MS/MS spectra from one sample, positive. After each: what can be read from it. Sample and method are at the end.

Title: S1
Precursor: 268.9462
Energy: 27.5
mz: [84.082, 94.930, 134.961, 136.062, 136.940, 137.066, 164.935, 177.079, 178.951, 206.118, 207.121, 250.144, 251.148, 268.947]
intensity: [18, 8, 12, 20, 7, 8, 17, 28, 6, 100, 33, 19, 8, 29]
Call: No confident match or formula.

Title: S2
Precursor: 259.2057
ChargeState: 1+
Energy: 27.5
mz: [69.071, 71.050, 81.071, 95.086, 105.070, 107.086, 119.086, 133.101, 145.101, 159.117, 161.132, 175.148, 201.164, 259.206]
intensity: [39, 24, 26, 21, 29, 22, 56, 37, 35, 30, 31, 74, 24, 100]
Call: Ion formula C18H27O+; adduct and structure open. Class: Prenol lipids.
Fragment ions: 69.071: C5H9+ (C13H18O lost); 71.050: C4H7O+ (C14H20 lost); 81.071: C6H9+ (C12H18O lost); 95.086: C7H11+ (C11H16O lost); 105.070: C8H9+ (C10H18O lost); 107.086: C8H11+ (C10H16O lost); 119.086: C9H11+ (C9H16O lost); 133.101: C10H13+ (C8H14O lost); 145.101: C11H13+ (C7H14O lost); 159.117: C12H15+ (C6H12O lost); 161.132: C12H17+ (C6H10O lost); 175.148: C13H19+ (C5H8O lost); 201.164: C15H21+ (C3H6O lost); 259.206: C18H27O+ precursor

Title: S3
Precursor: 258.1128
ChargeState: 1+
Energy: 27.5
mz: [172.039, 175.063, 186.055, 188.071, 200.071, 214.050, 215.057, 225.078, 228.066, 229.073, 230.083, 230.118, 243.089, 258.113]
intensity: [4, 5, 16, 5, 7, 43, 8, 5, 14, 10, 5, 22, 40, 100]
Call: Likely formula C15H15NO3 ([M+H]+, ion C15H16NO3+). Class: Quinolines and derivatives.
Fragment ions: 172.039: C10H6NO2+ (C5H10O lost); 175.063: C10H9NO2+•; 186.055: C11H8NO2+ (C4H8O lost); 188.071: C11H10NO2+ (C4H6O lost); 200.071: C12H10NO2+ (C3H6O lost); 214.050: C12H8NO3+ (C3H8 lost); 215.057: C12H9NO3+•; 225.078: C14H11NO2+•; 228.066: C13H10NO3+ (C2H6 lost); 229.073: C13H11NO3+•; 230.118: C14H16NO2+ (CO lost); 243.089: C14H13NO3+•; 258.113: C15H16NO3+ precursor

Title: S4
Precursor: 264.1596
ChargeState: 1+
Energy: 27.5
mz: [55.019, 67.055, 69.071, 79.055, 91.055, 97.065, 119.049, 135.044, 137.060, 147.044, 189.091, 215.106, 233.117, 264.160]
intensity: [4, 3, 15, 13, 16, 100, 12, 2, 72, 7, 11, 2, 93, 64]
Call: Ion formula C15H22NO3+; adduct and structure open.
Fragment ions: 55.019: C3H3O+; 69.071: C5H9+ (C10H13NO3 lost); 79.055: C6H7+ (C9H15NO3 lost); 91.055: C7H7+ (C8H15NO3 lost); 97.065: C6H9O+ (C9H13NO2 lost); 119.049: C8H7O+ (C7H15NO2 lost); 137.060: C8H9O2+ (C7H13NO lost); 147.044: C9H7O2+ (C6H15NO lost); 189.091: C12H13O2+ (C3H9NO lost); 233.117: C14H17O3+ (CH5N lost); 264.160: C15H22NO3+ precursor

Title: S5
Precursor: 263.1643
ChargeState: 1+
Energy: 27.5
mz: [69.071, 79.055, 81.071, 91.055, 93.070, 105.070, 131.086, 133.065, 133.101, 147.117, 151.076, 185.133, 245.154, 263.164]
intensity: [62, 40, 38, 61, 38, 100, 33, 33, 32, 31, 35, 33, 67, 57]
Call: Best structure, with high confidence: CC1CCCC=CC2CC(O)CC2C(O)C=CC(=O)O1 (C16H24O4, [M+H-H2O]+).
Candidates for C16H24O4 [M+H-H2O]+, with the chance of each: CC1CCCC=CC2CC(O)CC2C(O)C=CC(=O)O1 (100%); none of these (0%)
Fragment ions: 69.071: C5H9+ (C11H14O3 lost); 79.055: C6H7+ (C10H16O3 lost); 81.071: C6H9+ (C10H14O3 lost); 91.055: C7H7+ (C9H16O3 lost); 93.070: C7H9+ (C9H14O3 lost); 105.070: C8H9+ (C8H14O3 lost); 131.086: C10H11+ (C6H12O3 lost); 133.065: C9H9O+ (C7H14O2 lost); 133.101: C10H13+ (C6H10O3 lost); 147.117: C11H15+ (C5H8O3 lost); 151.076: C9H11O2+ (C7H12O lost); 185.133: C14H17+ (C2H6O3 lost); 245.154: C16H21O2+ (H2O lost); 263.164: C16H23O3+ precursor

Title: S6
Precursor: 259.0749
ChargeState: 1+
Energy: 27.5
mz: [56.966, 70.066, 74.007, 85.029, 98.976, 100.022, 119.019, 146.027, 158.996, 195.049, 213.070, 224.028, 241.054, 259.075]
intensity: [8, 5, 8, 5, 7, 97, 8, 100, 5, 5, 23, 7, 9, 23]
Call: Ion formula C10H15N2O4S+; adduct and structure open. Class: Carboxylic acids and derivatives.
Fragment ions: 70.066: C4H8N+ (C6H7NO4S lost); 74.007: C2H4NS+ (C8H11NO4 lost); 85.029: C4H5O2+ (C6H10N2O2S lost); 98.976: H3O4S+ (C10H12N2 lost); 100.022: C4H6NS+ (C6H9NO4 lost); 146.027: C5H8NO2S+ (C5H7NO2 lost); 213.070: C9H13N2O2S+ (CH2O2 lost); 259.075: C10H15N2O4S+ precursor

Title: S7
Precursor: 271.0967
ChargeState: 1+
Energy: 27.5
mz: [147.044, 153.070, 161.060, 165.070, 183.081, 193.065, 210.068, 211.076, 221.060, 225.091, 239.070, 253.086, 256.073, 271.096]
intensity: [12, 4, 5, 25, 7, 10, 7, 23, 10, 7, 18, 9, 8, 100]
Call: Ion formula C16H15O4+; adduct and structure open.
Fragment ions: 147.044: C9H7O2+ (C7H8O2 lost); 153.070: C12H9+ (C4H6O4 lost); 161.060: C10H9O2+ (C6H6O2 lost); 165.070: C13H9+ (C3H6O4 lost); 183.081: C13H11O+ (C3H4O3 lost); 193.065: C14H9O+ (C2H6O3 lost); 210.068: C14H10O2+•; 211.076: C14H11O2+ (C2H4O2 lost); 221.060: C15H9O2+ (CH6O2 lost); 225.091: C15H13O2+ (CH2O2 lost); 239.070: C15H11O3+ (CH4O lost); 253.086: C16H13O3+ (H2O lost); 256.073: C15H12O4+•; 271.096: C16H15O4+ precursor

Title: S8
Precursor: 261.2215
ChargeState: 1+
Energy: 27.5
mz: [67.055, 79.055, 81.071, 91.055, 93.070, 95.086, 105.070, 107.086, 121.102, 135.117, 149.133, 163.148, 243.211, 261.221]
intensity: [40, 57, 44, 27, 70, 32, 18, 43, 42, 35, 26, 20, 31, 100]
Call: Ion formula C18H29O+; adduct and structure open.
Fragment ions: 67.055: C5H7+ (C13H22O lost); 79.055: C6H7+ (C12H22O lost); 81.071: C6H9+ (C12H20O lost); 91.055: C7H7+ (C11H22O lost); 93.070: C7H9+ (C11H20O lost); 95.086: C7H11+ (C11H18O lost); 105.070: C8H9+ (C10H20O lost); 107.086: C8H11+ (C10H18O lost); 121.102: C9H13+ (C9H16O lost); 135.117: C10H15+ (C8H14O lost); 149.133: C11H17+ (C7H12O lost); 163.148: C12H19+ (C6H10O lost); 243.211: C18H27+ (H2O lost); 261.221: C18H29O+ precursor

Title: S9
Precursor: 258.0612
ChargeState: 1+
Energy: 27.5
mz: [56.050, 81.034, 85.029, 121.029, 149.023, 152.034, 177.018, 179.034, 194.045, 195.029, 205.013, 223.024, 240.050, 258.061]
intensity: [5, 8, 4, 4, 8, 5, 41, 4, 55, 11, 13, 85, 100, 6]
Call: Likely formula C10H11NO7 ([M+H]+, ion C10H12NO7+).
Candidates for C10H11NO7 [M+H]+, with the chance of each: NC(Cc1c(O)cc(O)c(C(=O)O)c1O)C(=O)O (in silico) (13%); NC(=O)C1C(C(=O)O)C1C1C(C(=O)O)C1C(=O)O (4%); none of these (83%)
Fragment ions: 56.050: C3H6N+; 81.034: C5H5O+ (C5H7NO6 lost); 121.029: C7H5O2+ (C3H7NO5 lost); 149.023: C8H5O3+ (C2H7NO4 lost); 152.034: C7H6NO3+ (C3H6O4 lost); 177.018: C9H5O4+ (CH7NO3 lost); 179.034: C9H7O4+ (CH5NO3 lost); 194.045: C9H8NO4+ (CH2O2 + H2O lost); 195.029: C9H7O5+ (CH5NO2 lost); 223.024: C10H7O6+ (H2O + NH3 lost); 240.050: C10H10NO6+ (H2O lost); 258.061: C10H12NO7+ precursor

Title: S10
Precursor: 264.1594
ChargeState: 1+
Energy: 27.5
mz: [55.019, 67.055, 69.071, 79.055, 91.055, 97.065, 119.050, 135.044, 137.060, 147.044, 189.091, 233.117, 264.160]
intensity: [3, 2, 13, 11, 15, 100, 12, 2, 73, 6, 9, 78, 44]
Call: Ion formula C15H22NO3+; adduct and structure open.
Fragment ions: 69.071: C5H9+ (C10H13NO3 lost); 79.055: C6H7+ (C9H15NO3 lost); 91.055: C7H7+ (C8H15NO3 lost); 97.065: C6H9O+ (C9H13NO2 lost); 119.050: C8H7O+ (C7H15NO2 lost); 137.060: C8H9O2+ (C7H13NO lost); 147.044: C9H7O2+ (C6H15NO lost); 189.091: C12H13O2+ (C3H9NO lost); 233.117: C14H17O3+ (CH5N lost); 264.160: C15H22NO3+ precursor

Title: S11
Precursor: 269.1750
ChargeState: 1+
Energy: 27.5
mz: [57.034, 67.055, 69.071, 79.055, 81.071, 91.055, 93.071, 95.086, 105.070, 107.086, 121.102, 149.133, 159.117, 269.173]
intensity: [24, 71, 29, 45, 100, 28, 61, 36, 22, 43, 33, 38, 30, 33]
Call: Ion formula C15H25O4+; adduct and structure open.
Fragment ions: 57.034: C3H5O+; 67.055: C5H7+; 69.071: C5H9+; 79.055: C6H7+ (C9H18O4 lost); 81.071: C6H9+ (C9H16O4 lost); 91.055: C7H7+ (C8H18O4 lost); 93.071: C7H9+ (C8H16O4 lost); 95.086: C7H11+ (C8H14O4 lost); 105.070: C8H9+ (C7H16O4 lost); 107.086: C8H11+ (C7H14O4 lost); 121.102: C9H13+ (C6H12O4 lost); 149.133: C11H17+ (C4H8O4 lost); 159.117: C12H15+ (C3H10O4 lost); 269.173: C15H25O4+ precursor

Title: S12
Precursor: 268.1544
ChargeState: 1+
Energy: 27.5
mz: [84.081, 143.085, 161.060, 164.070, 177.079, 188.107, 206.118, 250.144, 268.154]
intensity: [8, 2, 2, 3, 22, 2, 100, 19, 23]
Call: Ion formula probably C14H22NO4+.
Fragment ions: 84.081: C5H10N+ (C9H12O4 lost); 177.079: C10H11NO2+•; 206.118: C12H16NO2+ (C2H6O2 lost); 250.144: C14H20NO3+ (H2O lost); 268.154: C14H22NO4+ precursor

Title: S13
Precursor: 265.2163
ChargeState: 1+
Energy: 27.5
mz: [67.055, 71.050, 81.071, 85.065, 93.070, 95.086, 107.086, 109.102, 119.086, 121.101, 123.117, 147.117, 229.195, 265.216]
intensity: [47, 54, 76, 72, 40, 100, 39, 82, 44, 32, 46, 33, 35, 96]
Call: Ion formula C17H29O2+; adduct and structure open. Class: Fatty Acyls.
Fragment ions: 67.055: C5H7+ (C12H22O2 lost); 71.050: C4H7O+ (C13H22O lost); 81.071: C6H9+ (C11H20O2 lost); 85.065: C5H9O+ (C12H20O lost); 93.070: C7H9+ (C10H20O2 lost); 95.086: C7H11+ (C10H18O2 lost); 107.086: C8H11+ (C9H18O2 lost); 109.102: C8H13+ (C9H16O2 lost); 119.086: C9H11+ (C8H18O2 lost); 121.101: C9H13+ (C8H16O2 lost); 123.117: C9H15+ (C8H14O2 lost); 147.117: C11H15+ (C6H14O2 lost); 229.195: C17H25+ (2 H2O lost); 265.216: C17H29O2+ precursor

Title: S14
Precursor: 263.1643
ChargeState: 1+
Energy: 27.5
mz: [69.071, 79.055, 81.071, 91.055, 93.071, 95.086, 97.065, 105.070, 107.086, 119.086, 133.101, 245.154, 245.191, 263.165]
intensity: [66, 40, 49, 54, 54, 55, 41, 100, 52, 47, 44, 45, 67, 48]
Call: Best structure, with high confidence: CC1CCCC=CC2CC(O)CC2C(O)C=CC(=O)O1 (C16H24O4, [M+H-H2O]+).
Candidates for C16H24O4 [M+H-H2O]+, with the chance of each: CC1CCCC=CC2CC(O)CC2C(O)C=CC(=O)O1 (100%); none of these (0%)
Fragment ions: 69.071: C5H9+ (C11H14O3 lost); 79.055: C6H7+ (C10H16O3 lost); 81.071: C6H9+ (C10H14O3 lost); 91.055: C7H7+ (C9H16O3 lost); 93.071: C7H9+ (C9H14O3 lost); 95.086: C7H11+ (C9H12O3 lost); 97.065: C6H9O+ (C10H14O2 lost); 105.070: C8H9+ (C8H14O3 lost); 107.086: C8H11+ (C8H12O3 lost); 119.086: C9H11+ (C7H12O3 lost); 133.101: C10H13+ (C6H10O3 lost); 245.154: C16H21O2+ (H2O lost); 263.165: C16H23O3+ precursor

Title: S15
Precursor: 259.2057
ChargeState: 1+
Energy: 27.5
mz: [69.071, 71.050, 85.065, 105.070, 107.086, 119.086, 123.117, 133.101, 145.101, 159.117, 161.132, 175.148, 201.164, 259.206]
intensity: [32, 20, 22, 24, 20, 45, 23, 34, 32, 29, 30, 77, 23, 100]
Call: Ion formula C18H27O+; adduct and structure open. Class: Prenol lipids.
Fragment ions: 69.071: C5H9+ (C13H18O lost); 71.050: C4H7O+ (C14H20 lost); 85.065: C5H9O+ (C13H18 lost); 105.070: C8H9+ (C10H18O lost); 107.086: C8H11+ (C10H16O lost); 119.086: C9H11+ (C9H16O lost); 123.117: C9H15+ (C9H12O lost); 133.101: C10H13+ (C8H14O lost); 145.101: C11H13+ (C7H14O lost); 159.117: C12H15+ (C6H12O lost); 161.132: C12H17+ (C6H10O lost); 175.148: C13H19+ (C5H8O lost); 201.164: C15H21+ (C3H6O lost); 259.206: C18H27O+ precursor

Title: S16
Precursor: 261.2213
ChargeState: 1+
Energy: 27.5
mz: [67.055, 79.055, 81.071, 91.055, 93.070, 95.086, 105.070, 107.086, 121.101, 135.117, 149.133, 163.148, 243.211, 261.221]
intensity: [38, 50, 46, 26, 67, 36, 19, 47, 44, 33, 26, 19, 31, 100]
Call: Ion formula C18H29O+; adduct and structure open.
Fragment ions: 67.055: C5H7+ (C13H22O lost); 79.055: C6H7+ (C12H22O lost); 81.071: C6H9+ (C12H20O lost); 91.055: C7H7+ (C11H22O lost); 93.070: C7H9+ (C11H20O lost); 95.086: C7H11+ (C11H18O lost); 105.070: C8H9+ (C10H20O lost); 107.086: C8H11+ (C10H18O lost); 121.101: C9H13+ (C9H16O lost); 135.117: C10H15+ (C8H14O lost); 149.133: C11H17+ (C7H12O lost); 163.148: C12H19+ (C6H10O lost); 243.211: C18H27+ (H2O lost); 261.221: C18H29O+ precursor

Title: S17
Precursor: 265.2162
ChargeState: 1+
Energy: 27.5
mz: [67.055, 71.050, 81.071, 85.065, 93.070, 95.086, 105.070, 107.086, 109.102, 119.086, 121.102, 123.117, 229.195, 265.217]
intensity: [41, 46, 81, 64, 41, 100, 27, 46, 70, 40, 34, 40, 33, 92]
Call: Ion formula C17H29O2+; adduct and structure open. Class: Fatty Acyls.
Fragment ions: 67.055: C5H7+ (C12H22O2 lost); 71.050: C4H7O+ (C13H22O lost); 81.071: C6H9+ (C11H20O2 lost); 85.065: C5H9O+ (C12H20O lost); 93.070: C7H9+ (C10H20O2 lost); 95.086: C7H11+ (C10H18O2 lost); 105.070: C8H9+ (C9H20O2 lost); 107.086: C8H11+ (C9H18O2 lost); 109.102: C8H13+ (C9H16O2 lost); 119.086: C9H11+ (C8H18O2 lost); 121.102: C9H13+ (C8H16O2 lost); 123.117: C9H15+ (C8H14O2 lost); 229.195: C17H25+ (2 H2O lost); 265.217: C17H29O2+ precursor

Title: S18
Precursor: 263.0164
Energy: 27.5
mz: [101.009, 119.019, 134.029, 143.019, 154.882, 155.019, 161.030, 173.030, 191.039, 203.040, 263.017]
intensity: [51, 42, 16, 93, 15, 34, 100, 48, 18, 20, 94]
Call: No annotation.

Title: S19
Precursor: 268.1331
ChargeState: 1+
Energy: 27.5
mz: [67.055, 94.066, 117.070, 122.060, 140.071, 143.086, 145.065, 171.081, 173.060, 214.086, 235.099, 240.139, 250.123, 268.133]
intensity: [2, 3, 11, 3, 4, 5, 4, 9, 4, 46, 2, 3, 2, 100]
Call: Ion formula C17H18NO2+; adduct and structure open.
Fragment ions: 67.055: C5H7+; 94.066: C6H8N+ (C11H10O2 lost); 117.070: C9H9+ (C8H9NO2 lost); 122.060: C7H8NO+ (C10H10O lost); 140.071: C7H10NO2+ (C10H8 lost); 143.086: C11H11+ (C6H7NO2 lost); 145.065: C10H9O+ (C7H9NO lost); 171.081: C12H11O+ (C5H7NO lost); 173.060: C11H9O2+ (C6H9N lost); 214.086: C13H12NO2+ (C4H6 lost); 240.139: C16H18NO+ (CO lost); 250.123: C17H16NO+ (H2O lost); 268.133: C17H18NO2+ precursor

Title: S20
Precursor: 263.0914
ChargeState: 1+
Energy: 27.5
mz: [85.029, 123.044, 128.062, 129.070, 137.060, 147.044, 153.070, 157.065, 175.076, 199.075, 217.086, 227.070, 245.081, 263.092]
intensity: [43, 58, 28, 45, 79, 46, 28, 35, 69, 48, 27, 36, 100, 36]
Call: Precursor ion composition C14H15O5+; no structure assigned.
Fragment ions: 85.029: C4H5O2+ (C10H10O3 lost); 123.044: C7H7O2+ (C7H8O3 lost); 128.062: C10H8+•; 129.070: C10H9+ (C4H6O5 lost); 137.060: C8H9O2+ (C6H6O3 lost); 147.044: C9H7O2+ (C5H8O3 lost); 153.070: C12H9+ (C2H6O5 lost); 157.065: C11H9O+ (C3H6O4 lost); 175.076: C11H11O2+ (C3H4O3 lost); 199.075: C13H11O2+ (CH2O2 + H2O lost); 217.086: C13H13O3+ (CH2O2 lost); 227.070: C14H11O3+ (2 H2O lost); 245.081: C14H13O4+ (H2O lost); 263.092: C14H15O5+ precursor

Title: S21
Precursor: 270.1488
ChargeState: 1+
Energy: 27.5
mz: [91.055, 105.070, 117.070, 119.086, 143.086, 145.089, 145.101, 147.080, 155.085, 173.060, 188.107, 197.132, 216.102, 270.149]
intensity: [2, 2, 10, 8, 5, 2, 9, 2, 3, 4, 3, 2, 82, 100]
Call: Likely formula C17H19NO2 ([M+H]+, ion C17H20NO2+).
Fragment ions: 117.070: C9H9+ (C8H11NO2 lost); 119.086: C9H11+ (C8H9NO2 lost); 143.086: C11H11+ (C6H9NO2 lost); 145.101: C11H13+ (C6H7NO2 lost); 173.060: C11H9O2+ (C6H11N lost); 216.102: C13H14NO2+ (C4H6 lost); 270.149: C17H20NO2+ precursor

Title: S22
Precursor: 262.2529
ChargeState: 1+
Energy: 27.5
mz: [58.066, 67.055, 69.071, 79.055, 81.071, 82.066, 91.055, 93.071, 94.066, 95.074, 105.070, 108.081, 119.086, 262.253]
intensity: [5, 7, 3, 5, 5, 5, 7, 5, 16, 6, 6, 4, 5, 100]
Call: Ion formula C18H32N+; adduct and structure open.
Fragment ions: 58.066: C3H8N+; 67.055: C5H7+ (C13H25N lost); 69.071: C5H9+ (C13H23N lost); 79.055: C6H7+ (C12H25N lost); 81.071: C6H9+ (C12H23N lost); 82.066: C5H8N+ (C13H24 lost); 91.055: C7H7+ (C11H25N lost); 93.071: C7H9+ (C11H23N lost); 94.066: C6H8N+ (C12H24 lost); 105.070: C8H9+ (C10H23N lost); 108.081: C7H10N+ (C11H22 lost); 119.086: C9H11+ (C9H21N lost); 262.253: C18H32N+ precursor

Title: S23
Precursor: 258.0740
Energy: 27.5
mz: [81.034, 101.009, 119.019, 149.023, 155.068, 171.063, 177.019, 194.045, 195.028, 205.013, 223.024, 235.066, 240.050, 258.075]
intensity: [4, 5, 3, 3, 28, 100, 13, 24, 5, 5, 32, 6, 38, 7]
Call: No annotation.

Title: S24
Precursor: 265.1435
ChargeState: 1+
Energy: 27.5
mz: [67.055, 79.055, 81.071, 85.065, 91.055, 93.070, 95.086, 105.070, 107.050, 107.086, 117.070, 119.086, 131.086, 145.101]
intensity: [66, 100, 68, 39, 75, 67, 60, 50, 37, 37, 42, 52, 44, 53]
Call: Ion formula C15H21O4+; adduct and structure open.
Fragment ions: 67.055: C5H7+ (C10H14O4 lost); 79.055: C6H7+ (C9H14O4 lost); 81.071: C6H9+ (C9H12O4 lost); 85.065: C5H9O+ (C10H12O3 lost); 91.055: C7H7+ (C8H14O4 lost); 93.070: C7H9+ (C8H12O4 lost); 95.086: C7H11+ (C8H10O4 lost); 105.070: C8H9+ (C7H12O4 lost); 107.050: C7H7O+ (C8H14O3 lost); 107.086: C8H11+ (C7H10O4 lost); 117.070: C9H9+ (C6H12O4 lost); 119.086: C9H11+ (C6H10O4 lost); 131.086: C10H11+ (C5H10O4 lost); 145.101: C11H13+ (C4H8O4 lost)

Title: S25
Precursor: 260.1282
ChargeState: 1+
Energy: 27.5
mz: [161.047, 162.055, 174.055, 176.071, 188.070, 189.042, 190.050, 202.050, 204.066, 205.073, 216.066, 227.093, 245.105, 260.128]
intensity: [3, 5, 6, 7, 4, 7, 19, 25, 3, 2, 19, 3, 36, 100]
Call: Likely formula C15H17NO3 ([M+H]+, ion C15H18NO3+).
Fragment ions: 162.055: C9H8NO2+ (C6H10O lost); 174.055: C10H8NO2+ (C5H10O lost); 176.071: C10H10NO2+ (C5H8O lost); 188.070: C11H10NO2+ (C4H8O lost); 189.042: C10H7NO3+•; 190.050: C10H8NO3+ (C5H10 lost); 202.050: C11H8NO3+ (C4H10 lost); 204.066: C11H10NO3+ (C4H8 lost); 216.066: C12H10NO3+ (C3H8 lost); 245.105: C14H15NO3+•; 260.128: C15H18NO3+ precursor

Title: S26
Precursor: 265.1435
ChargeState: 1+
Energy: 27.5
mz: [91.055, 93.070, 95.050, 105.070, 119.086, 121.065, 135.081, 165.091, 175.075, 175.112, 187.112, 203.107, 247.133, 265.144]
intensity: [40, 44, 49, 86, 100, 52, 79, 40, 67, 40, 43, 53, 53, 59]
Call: Ion formula C15H21O4+; adduct and structure open.
Fragment ions: 91.055: C7H7+ (C8H14O4 lost); 93.070: C7H9+ (C8H12O4 lost); 95.050: C6H7O+ (C9H14O3 lost); 105.070: C8H9+ (C7H12O4 lost); 119.086: C9H11+ (C6H10O4 lost); 121.065: C8H9O+ (C7H12O3 lost); 135.081: C9H11O+ (C6H10O3 lost); 165.091: C10H13O2+ (C5H8O2 lost); 175.075: C11H11O2+ (C4H10O2 lost); 175.112: C12H15O+ (C3H6O3 lost); 187.112: C13H15O+ (C2H6O3 lost); 203.107: C13H15O2+ (C2H6O2 lost); 247.133: C15H19O3+ (H2O lost); 265.144: C15H21O4+ precursor

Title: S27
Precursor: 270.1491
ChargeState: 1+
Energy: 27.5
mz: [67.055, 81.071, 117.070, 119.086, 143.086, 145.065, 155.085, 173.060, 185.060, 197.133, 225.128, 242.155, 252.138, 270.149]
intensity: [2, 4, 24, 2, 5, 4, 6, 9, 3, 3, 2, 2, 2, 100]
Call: Ion formula C17H20NO2+; adduct and structure open.
Fragment ions: 67.055: C5H7+; 81.071: C6H9+ (C11H11NO2 lost); 117.070: C9H9+ (C8H11NO2 lost); 119.086: C9H11+ (C8H9NO2 lost); 143.086: C11H11+ (C6H9NO2 lost); 145.065: C10H9O+ (C7H11NO lost); 155.085: C12H11+ (C5H9NO2 lost); 173.060: C11H9O2+ (C6H11N lost); 185.060: C12H9O2+ (C5H11N lost); 197.133: C15H17+ (C2H3NO2 lost); 225.128: C16H17O+ (CH3NO lost); 242.155: C16H20NO+ (CO lost); 252.138: C17H18NO+ (H2O lost); 270.149: C17H20NO2+ precursor

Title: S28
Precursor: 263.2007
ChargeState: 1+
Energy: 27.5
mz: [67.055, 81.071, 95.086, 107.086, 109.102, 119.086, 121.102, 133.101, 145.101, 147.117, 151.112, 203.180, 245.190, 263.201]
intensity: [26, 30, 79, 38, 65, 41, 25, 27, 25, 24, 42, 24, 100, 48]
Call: Ion formula C17H27O2+; adduct and structure open.
Fragment ions: 67.055: C5H7+ (C12H20O2 lost); 81.071: C6H9+ (C11H18O2 lost); 95.086: C7H11+ (C10H16O2 lost); 107.086: C8H11+ (C9H16O2 lost); 109.102: C8H13+ (C9H14O2 lost); 119.086: C9H11+ (C8H16O2 lost); 121.102: C9H13+ (C8H14O2 lost); 133.101: C10H13+ (C7H14O2 lost); 145.101: C11H13+ (C6H14O2 lost); 147.117: C11H15+ (C6H12O2 lost); 151.112: C10H15O+ (C7H12O lost); 203.180: C15H23+ (C2H4O2 lost); 245.190: C17H25O+ (H2O lost); 263.201: C17H27O2+ precursor

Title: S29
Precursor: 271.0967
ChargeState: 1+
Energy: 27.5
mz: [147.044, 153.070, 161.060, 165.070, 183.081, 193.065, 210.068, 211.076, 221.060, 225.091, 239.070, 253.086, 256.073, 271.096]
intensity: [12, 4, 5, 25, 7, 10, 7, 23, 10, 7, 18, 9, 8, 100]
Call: Ion formula C16H15O4+; adduct and structure open.
Fragment ions: 147.044: C9H7O2+ (C7H8O2 lost); 153.070: C12H9+ (C4H6O4 lost); 161.060: C10H9O2+ (C6H6O2 lost); 165.070: C13H9+ (C3H6O4 lost); 183.081: C13H11O+ (C3H4O3 lost); 193.065: C14H9O+ (C2H6O3 lost); 210.068: C14H10O2+•; 211.076: C14H11O2+ (C2H4O2 lost); 221.060: C15H9O2+ (CH6O2 lost); 225.091: C15H13O2+ (CH2O2 lost); 239.070: C15H11O3+ (CH4O lost); 253.086: C16H13O3+ (H2O lost); 256.073: C15H12O4+•; 271.096: C16H15O4+ precursor

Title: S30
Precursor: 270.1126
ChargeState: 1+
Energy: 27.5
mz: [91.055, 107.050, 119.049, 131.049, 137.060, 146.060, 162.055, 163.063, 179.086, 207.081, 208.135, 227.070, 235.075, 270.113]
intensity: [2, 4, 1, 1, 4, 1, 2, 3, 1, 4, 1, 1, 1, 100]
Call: Likely formula C16H15NO3 ([M+H]+, ion C16H16NO3+).
Candidates for C16H15NO3 [M+H]+, with the chance of each: 1,2-Disehydronorcoclaurine, Oc1ccc(CC2=NCCc3cc(O)c(O)cc32)cc1 (17%); none of these (83%)
Fragment ions: 91.055: C7H7+ (C9H9NO3 lost); 107.050: C7H7O+ (C9H9NO2 lost); 119.049: C8H7O+ (C8H9NO2 lost); 131.049: C9H7O+ (C7H9NO2 lost); 137.060: C8H9O2+ (C8H7NO lost); 146.060: C9H8NO+ (C7H8O2 lost); 162.055: C9H8NO2+ (C7H8O lost); 163.063: C9H9NO2+•; 179.086: C14H11+ (C2H5NO3 lost); 207.081: C15H11O+ (CH5NO2 lost); 227.070: C14H11O3+ (C2H5N lost); 270.113: C16H16NO3+ precursor

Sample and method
Source given for the study: Adiantum capillus-veneris
Instrument: Q Exactive
Title: Reference metabolome of Adiantum capillus-veneris, several tissues, redundant spectra removed
